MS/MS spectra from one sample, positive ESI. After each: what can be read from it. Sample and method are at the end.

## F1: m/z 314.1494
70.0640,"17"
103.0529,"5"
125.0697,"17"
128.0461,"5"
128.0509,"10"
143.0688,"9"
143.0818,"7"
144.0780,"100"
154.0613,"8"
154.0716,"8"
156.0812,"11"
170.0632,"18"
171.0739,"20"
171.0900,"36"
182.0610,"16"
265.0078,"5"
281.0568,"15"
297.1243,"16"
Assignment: Main product ions: 297.1243 C17H17N2O3+, 182.0610 C12H8NO+, 156.0812 C11H10N+. Ion C17H20N3O3+, likely [M+H]+ of C17H19N3O3; structure open. (p = 0.92). RT = 634 s.
Chance of each structure for C17H19N3O3 [M+H]+: 0.19 O=C(O)C1CCCN1C(=O)C1Cc2c([nH]c3ccccc23)CN1 (in silico) | 0.81 something else

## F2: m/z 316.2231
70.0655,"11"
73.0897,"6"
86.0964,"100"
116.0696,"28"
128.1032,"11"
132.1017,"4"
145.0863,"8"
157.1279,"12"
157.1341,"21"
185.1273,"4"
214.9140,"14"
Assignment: Main product ions: 157.1341 C8H17N2O+, 86.0964 C5H12N+. Ion C15H30N3O4+, likely [M+H]+ of C15H29N3O4; structure open. (p = 0.93). RT = 641 s

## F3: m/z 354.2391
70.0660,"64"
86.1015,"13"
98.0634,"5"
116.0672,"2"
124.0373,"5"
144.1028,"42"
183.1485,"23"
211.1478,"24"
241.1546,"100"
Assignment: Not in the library, but it fragments like diprotin A (CCC(C)C(N)C(=O)N1CCCC1C(=O)NC(C(=O)O)C(C)CC) offset by +12.0000 = +C. That gives C18H31N3O4 ([M+H]+). The scaffold is a hypothesis. RT = 641 s

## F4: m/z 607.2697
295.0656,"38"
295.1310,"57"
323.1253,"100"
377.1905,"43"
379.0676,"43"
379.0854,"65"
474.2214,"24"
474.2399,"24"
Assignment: Unassigned. RT = 642 s

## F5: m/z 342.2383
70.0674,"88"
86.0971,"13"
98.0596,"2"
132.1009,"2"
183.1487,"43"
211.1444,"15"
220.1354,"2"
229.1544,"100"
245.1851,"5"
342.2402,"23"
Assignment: Main product ions: 229.1544 C11H21N2O3+, 211.1444 C11H19N2O2+, 183.1487 C10H19N2O+, 98.0596 C5H8NO+, 86.0971 C5H12N+. diprotin A, C17H31N3O4, [M+H]+, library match (level 2). SMILES CCC(C)C(N)C(=O)N1CCCC1C(=O)NC(C(=O)O)C(C)CC Stereochemistry is not determined. Compound class: Organic acids and derivatives / Carboxylic acids and derivatives. RT = 650 s

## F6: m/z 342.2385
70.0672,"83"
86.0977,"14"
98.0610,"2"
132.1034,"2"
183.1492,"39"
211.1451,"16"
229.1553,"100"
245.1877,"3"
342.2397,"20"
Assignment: Putatively diprotin A (C17H31N3O4, [M+H]+): CCC(C)C(N)C(=O)N1CCCC1C(=O)NC(C(=O)O)C(C)CC No standard was run, so an isomer is possible. (Organic acids and derivatives > Carboxylic acids and derivatives). RT = 652 s

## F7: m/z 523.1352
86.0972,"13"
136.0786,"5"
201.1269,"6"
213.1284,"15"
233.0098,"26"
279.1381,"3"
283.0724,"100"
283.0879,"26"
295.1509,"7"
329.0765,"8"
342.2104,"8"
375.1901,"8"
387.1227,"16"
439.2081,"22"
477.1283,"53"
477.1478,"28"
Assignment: Unknown. RT = 656 s

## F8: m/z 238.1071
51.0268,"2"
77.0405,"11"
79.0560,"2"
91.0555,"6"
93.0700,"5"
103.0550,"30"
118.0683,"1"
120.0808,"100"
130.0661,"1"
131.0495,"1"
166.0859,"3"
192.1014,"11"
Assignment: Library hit: N-lactoyl-phenylalanine; C12H15NO4; [M+H]+; CC(O)C(=O)NC(Cc1ccccc1)C(=O)O. Compound class: Organic acids and derivatives > Carboxylic acids and derivatives. RT = 660 s

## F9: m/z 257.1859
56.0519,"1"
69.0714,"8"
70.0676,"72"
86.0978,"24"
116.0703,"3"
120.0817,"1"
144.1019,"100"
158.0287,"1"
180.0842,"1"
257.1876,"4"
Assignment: Ion C13H25N2O3+, likely [M+H]+ of C13H24N2O3; structure open. Likely class: Carboxylic acids and derivatives. (p = 0.99). RT = 660 s.
Chance of each structure for C13H24N2O3 [M+H]+: 0.45 CCOC(=O)C1CCCN1C(=O)C(N)C(C)CC | 0.55 something else

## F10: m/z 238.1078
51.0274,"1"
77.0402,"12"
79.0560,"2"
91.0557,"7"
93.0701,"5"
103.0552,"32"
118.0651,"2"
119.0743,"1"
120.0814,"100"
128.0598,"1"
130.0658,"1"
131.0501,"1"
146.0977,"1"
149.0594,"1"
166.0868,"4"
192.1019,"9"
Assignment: Losses: CH2O2 (formic acid (or H2O + CO)) to 192.1019. Characteristic ions: 120.0814 phenylalanine immonium. Putatively N-lactoyl-phenylalanine (C12H15NO4, [M+H]+): CC(O)C(=O)NC(Cc1ccccc1)C(=O)O. (Carboxylic acids and derivatives). RT = 661 s

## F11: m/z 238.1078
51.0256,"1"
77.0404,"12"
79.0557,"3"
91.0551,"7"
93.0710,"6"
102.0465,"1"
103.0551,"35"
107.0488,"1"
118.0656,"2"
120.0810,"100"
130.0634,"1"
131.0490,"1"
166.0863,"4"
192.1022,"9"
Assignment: Level 2: N-lactoyl-phenylalanine | C12H15NO4 | [M+H]+ | CC(O)C(=O)NC(Cc1ccccc1)C(=O)O. (Organic acids and derivatives > Carboxylic acids and derivatives). RT = 662 s

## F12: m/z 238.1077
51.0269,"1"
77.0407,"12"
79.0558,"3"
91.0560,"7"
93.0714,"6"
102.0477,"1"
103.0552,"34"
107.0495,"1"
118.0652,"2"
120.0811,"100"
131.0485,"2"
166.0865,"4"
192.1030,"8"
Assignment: N-lactoyl-phenylalanine, C12H15NO4, [M+H]+, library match (level 2). SMILES CC(O)C(=O)NC(Cc1ccccc1)C(=O)O. Compound class: Carboxylic acids and derivatives. RT = 663 s

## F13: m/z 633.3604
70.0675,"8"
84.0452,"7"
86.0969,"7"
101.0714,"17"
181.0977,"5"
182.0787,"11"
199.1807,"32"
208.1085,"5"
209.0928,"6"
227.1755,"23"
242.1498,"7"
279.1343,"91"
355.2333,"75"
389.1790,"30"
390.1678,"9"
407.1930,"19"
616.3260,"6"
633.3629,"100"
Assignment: Ion C31H49N6O8+, likely [M+H]+ of C31H48N6O8; structure open. (p = 1.00). RT = 663 s

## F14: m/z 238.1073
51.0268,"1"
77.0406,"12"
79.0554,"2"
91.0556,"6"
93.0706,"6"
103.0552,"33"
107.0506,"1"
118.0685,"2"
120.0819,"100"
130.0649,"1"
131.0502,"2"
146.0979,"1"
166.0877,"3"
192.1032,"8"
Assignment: Level 2: N-lactoyl-phenylalanine | C12H15NO4 | [M+H]+ | O=C(NC(Cc1ccccc1)C(=O)O)C(C)O. Belongs to Organic acids and derivatives > Carboxylic acids and derivatives. RT = 665 s

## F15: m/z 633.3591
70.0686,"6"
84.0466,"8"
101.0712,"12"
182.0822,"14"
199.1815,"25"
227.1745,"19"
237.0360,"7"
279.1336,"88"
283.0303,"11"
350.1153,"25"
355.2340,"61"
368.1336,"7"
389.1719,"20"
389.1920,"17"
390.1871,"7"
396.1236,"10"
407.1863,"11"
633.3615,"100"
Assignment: Ion C31H49N6O8+, likely [M+H]+ of C31H48N6O8; structure open. (p = 0.94). RT = 666 s

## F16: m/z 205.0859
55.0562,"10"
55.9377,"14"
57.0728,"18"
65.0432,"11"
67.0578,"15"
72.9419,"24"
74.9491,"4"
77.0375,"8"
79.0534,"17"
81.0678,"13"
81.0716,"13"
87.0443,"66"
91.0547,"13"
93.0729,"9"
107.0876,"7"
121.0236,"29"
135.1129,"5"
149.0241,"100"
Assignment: Composition C12H13O3+; not identified further. (p = 0.99). RT = 672 s

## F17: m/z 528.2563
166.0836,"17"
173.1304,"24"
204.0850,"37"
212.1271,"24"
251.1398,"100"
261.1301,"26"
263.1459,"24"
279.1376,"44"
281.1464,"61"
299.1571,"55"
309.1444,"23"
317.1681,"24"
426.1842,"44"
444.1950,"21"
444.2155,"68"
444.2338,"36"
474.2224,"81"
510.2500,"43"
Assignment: Ion C24H38N3O10+, likely [M+H]+ of C24H37N3O10; structure open. (p = 0.94). RT = 676 s

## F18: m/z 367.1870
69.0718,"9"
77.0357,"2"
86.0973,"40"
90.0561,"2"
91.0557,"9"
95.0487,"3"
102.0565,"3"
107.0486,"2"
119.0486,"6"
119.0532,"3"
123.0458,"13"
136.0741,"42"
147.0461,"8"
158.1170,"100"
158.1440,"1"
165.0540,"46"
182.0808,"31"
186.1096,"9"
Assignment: Ion C18H27N2O6+, likely [M+H]+ of C18H26N2O6; structure open. (p = 0.97). RT = 677 s.
Chance of each structure for C18H26N2O6 [M+H]+: 0.08 CCC(C)C(NC(=O)C(C)O)C(=O)NC(Cc1ccc(O)cc1)C(=O)O (in silico) | 0.04 CC(C)CC(NC(=O)C(C)O)C(=O)NC(Cc1ccc(O)cc1)C(=O)O (in silico) | 0.88 something else

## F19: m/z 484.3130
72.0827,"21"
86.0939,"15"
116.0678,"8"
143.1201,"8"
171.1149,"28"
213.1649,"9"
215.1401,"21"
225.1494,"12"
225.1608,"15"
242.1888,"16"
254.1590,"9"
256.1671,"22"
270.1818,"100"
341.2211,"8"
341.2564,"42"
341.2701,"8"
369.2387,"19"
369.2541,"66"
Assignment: Ion C23H42N5O6+, likely [M+H]+ of C23H41N5O6; structure open. (p = 0.91). RT = 677 s

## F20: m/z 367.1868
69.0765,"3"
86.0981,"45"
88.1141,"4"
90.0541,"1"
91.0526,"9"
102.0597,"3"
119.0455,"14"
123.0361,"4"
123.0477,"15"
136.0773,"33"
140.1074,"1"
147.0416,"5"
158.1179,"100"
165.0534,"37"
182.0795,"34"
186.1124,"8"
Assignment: Ion C18H27N2O6+, likely [M+H]+ of C18H26N2O6; structure open. (p = 0.97). RT = 678 s.
Chance of each structure for C18H26N2O6 [M+H]+: 0.08 CCC(C)C(NC(=O)C(C)O)C(=O)NC(Cc1ccc(O)cc1)C(=O)O (in silico) | 0.04 CC(C)CC(NC(=O)C(C)O)C(=O)NC(Cc1ccc(O)cc1)C(=O)O (in silico) | 0.88 something else

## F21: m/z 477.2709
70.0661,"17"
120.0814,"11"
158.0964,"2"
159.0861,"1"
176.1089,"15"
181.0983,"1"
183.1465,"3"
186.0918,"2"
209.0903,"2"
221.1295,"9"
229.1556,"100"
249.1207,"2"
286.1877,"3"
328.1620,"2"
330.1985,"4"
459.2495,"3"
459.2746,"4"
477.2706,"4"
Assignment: Main product ions: 229.1556 C11H21N2O3+, 70.0661 C4H8N+. Ion C24H37N4O6+, likely [M+H]+ of C24H36N4O6; structure open. (p = 0.99). RT = 681 s.
Chance of each structure for C24H36N4O6 [M+H]+: 0.09 CC(C)CC(NC(=O)C1CCCN1C(=O)C(NC(=O)C(N)Cc1ccccc1)C(C)O)C(=O)O (in silico) | 0.06 CCC(C)C(NC(=O)C1CCCN1C(=O)C(NC(=O)C(N)Cc1ccccc1)C(C)O)C(=O)O (in silico) | 0.85 something else

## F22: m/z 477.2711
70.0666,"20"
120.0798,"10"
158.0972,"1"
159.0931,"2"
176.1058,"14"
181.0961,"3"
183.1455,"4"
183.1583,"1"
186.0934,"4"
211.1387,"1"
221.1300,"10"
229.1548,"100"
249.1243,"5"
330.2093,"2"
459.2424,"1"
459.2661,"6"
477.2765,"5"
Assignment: Ion C24H37N4O6+, likely [M+H]+ of C24H36N4O6; structure open. (p = 0.99). RT = 682 s.
Chance of each structure for C24H36N4O6 [M+H]+: 0.09 CC(C)CC(NC(=O)C1CCCN1C(=O)C(NC(=O)C(N)Cc1ccccc1)C(C)O)C(=O)O (in silico) | 0.06 CCC(C)C(NC(=O)C1CCCN1C(=O)C(NC(=O)C(N)Cc1ccccc1)C(C)O)C(=O)O (in silico) | 0.85 something else

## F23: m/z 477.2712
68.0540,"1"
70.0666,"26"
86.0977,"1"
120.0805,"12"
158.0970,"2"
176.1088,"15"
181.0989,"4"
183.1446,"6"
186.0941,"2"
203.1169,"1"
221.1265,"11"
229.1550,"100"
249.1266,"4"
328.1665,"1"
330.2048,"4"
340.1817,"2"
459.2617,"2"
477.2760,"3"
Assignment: Ion C24H37N4O6+, likely [M+H]+ of C24H36N4O6; structure open. (p = 0.99). RT = 684 s.
Chance of each structure for C24H36N4O6 [M+H]+: 0.09 CC(C)CC(NC(=O)C1CCCN1C(=O)C(NC(=O)C(N)Cc1ccccc1)C(C)O)C(=O)O (in silico) | 0.06 CCC(C)C(NC(=O)C1CCCN1C(=O)C(NC(=O)C(N)Cc1ccccc1)C(C)O)C(=O)O (in silico) | 0.85 something else

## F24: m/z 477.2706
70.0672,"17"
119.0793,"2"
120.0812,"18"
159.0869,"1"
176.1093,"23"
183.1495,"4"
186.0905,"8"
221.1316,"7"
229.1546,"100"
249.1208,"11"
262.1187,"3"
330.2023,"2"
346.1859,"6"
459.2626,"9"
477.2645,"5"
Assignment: Ion C24H37N4O6+, likely [M+H]+ of C24H36N4O6; structure open. (p = 0.99). RT = 686 s.
Chance of each structure for C24H36N4O6 [M+H]+: 0.09 CC(C)CC(NC(=O)C1CCCN1C(=O)C(NC(=O)C(N)Cc1ccccc1)C(C)O)C(=O)O (in silico) | 0.06 CCC(C)C(NC(=O)C1CCCN1C(=O)C(NC(=O)C(N)Cc1ccccc1)C(C)O)C(=O)O (in silico) | 0.85 something else

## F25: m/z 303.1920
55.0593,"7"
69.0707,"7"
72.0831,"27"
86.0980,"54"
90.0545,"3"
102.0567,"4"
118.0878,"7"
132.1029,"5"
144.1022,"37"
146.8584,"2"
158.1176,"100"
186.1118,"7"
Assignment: Peaks explained: 158.1176 C8H16NO2+, 144.1022 C7H14NO2+. Ion C14H27N2O5+, likely [M+H]+ of C14H26N2O5; structure open. (p = 1.00). RT = 709 s

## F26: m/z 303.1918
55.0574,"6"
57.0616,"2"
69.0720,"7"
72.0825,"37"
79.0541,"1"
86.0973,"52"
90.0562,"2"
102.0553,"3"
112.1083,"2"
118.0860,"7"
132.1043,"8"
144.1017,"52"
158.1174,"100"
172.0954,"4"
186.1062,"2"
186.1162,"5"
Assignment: Assigned ions: 158.1174 C8H16NO2+, 144.1017 C7H14NO2+, 86.0973 C5H12N+. Ion C14H27N2O5+, likely [M+H]+ of C14H26N2O5; structure open. (p = 1.00). RT = 709 s

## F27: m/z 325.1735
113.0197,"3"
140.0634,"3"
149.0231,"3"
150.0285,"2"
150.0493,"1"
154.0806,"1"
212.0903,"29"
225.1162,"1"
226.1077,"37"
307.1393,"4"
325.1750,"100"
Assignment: Peaks explained: 226.1077 C11H16NO4+, 212.0903 C8H15NNaO4+, 149.0231 C8H5O3+. Ion C14H26N2NaO5+, likely [M+Na]+ of C14H26N2O5; structure open. (p = 0.98). RT = 710 s

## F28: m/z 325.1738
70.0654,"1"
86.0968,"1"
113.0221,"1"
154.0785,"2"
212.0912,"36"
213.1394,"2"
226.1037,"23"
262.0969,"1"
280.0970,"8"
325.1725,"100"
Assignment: Ion C14H26N2NaO5+, likely [M+Na]+ of C14H26N2O5; structure open. This ion alone may not settle the call. (p = 0.93). RT = 711 s

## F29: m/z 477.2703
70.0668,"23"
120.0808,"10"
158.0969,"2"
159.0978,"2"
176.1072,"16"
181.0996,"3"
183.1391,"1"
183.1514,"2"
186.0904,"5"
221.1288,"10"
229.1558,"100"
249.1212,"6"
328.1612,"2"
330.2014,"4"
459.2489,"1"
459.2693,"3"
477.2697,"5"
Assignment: Ion C24H37N4O6+, likely [M+H]+ of C24H36N4O6; structure open. (p = 0.99). RT = 711 s.
Chance of each structure for C24H36N4O6 [M+H]+: 0.09 CC(C)CC(NC(=O)C1CCCN1C(=O)C(NC(=O)C(N)Cc1ccccc1)C(C)O)C(=O)O (in silico) | 0.06 CCC(C)C(NC(=O)C1CCCN1C(=O)C(NC(=O)C(N)Cc1ccccc1)C(C)O)C(=O)O (in silico) | 0.85 something else

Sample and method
Source given for the study: vinegar
Mass spectrometer: Agilent 5977B,  TripleTOF5600
Material: commercial vinegar
Data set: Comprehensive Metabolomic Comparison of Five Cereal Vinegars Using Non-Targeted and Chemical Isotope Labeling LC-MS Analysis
Keywords: GC-MS, LC-MS
Repository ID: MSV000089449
